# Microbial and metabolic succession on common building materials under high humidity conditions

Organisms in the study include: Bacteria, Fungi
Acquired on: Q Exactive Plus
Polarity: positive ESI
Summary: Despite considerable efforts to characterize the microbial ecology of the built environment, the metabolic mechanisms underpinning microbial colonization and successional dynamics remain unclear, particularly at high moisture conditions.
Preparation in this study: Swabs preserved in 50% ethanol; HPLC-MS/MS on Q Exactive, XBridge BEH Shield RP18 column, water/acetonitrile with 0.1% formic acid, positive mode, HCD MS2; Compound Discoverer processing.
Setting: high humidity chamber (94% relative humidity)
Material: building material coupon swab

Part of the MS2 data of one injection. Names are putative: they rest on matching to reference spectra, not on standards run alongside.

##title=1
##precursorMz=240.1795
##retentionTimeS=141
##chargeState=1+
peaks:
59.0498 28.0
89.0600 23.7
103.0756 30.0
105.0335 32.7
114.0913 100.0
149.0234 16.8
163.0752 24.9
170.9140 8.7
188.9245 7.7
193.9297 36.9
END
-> Ion formula C10H26NO5+; adduct and structure open. Class: Organooxygen compounds. (p = 0.99).
Peaks: 103.0756 C5H11O2+ (loss of C5H15NO3); 89.0600 C4H9O2+ (loss of C6H17NO3); 59.0498 C3H7O+ (loss of C7H19NO4)

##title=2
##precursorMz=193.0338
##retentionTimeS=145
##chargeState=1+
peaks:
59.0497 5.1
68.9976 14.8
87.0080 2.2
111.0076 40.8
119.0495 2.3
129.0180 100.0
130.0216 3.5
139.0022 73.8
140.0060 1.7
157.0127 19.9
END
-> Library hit: Citric acid; C6H8O7; [M+H]+; O=C(O)CC(O)(CC(=O)O)C(=O)O.
Peaks: 157.0127 C6H5O5+ (loss of 2 H2O); 129.0180 C5H5O4+ (loss of CH2O2 + H2O); 111.0076 C5H3O3+ (loss of CH6O4); 87.0080 C3H3O3+ (loss of C3H6O4); 68.9976 C3HO2+ (loss of C3H8O5)

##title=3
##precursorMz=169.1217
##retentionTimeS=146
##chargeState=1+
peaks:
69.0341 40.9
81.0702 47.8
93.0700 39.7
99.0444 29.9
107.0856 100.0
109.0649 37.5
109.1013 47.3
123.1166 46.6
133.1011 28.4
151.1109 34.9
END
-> Ion formula C10H17O2+; adduct and structure open. (p = 1.00).
Peaks: 151.1109 C10H15O+ (loss of H2O); 133.1011 C10H13+ (loss of 2 H2O); 123.1166 C9H15+ (loss of CH2O2); 109.1013 C8H13+ (loss of C2H4O2); 109.0649 C7H9O+ (loss of C3H8O); 107.0856 C8H11+ (loss of C2H6O2); 99.0444 C5H7O2+ (loss of C5H10); 93.0700 C7H9+ (loss of C3H8O2); 81.0702 C6H9+ (loss of C4H8O2); 69.0341 C4H5O+ (loss of C6H12O)

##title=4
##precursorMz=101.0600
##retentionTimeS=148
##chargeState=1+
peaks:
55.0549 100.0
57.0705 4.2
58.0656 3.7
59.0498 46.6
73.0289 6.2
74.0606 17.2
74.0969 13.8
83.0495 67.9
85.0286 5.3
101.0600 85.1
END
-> Likely formula C5H8O2 ([M+H]+, ion C5H9O2+). (p = 0.98).
Candidates for C5H8O2 [M+H]+, with the chance of each: Acetylacetone, CC(=O)CC(C)=O: 0.35; 4-Oxopentanal, CC(=O)CCC=O: 0.10; Glutaraldehyde, O=CCCCC=O: 0.09; something else: 0.46
Peaks: 101.0600 C5H9O2+ precursor; 85.0286 C4H5O2+ (loss of CH4); 83.0495 C5H7O+ (loss of H2O); 73.0289 C3H5O2+ (loss of C2H4); 59.0498 C3H7O+ (loss of C2H2O); 57.0705 C4H9+ (loss of CO2); 55.0549 C4H7+ (loss of CH2O2)

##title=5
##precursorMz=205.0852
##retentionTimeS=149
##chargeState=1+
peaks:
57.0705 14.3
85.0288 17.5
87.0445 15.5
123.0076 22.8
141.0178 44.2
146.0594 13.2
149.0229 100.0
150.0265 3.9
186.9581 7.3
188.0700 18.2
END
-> Ion formula C12H13O3+; adduct and structure open. (p = 0.99).
Peaks: 149.0229 C8H5O3+ (loss of C4H8); 87.0445 C4H7O2+ (loss of C8H6O); 85.0288 C4H5O2+ (loss of C8H8O); 57.0705 C4H9+ (loss of C8H4O3)
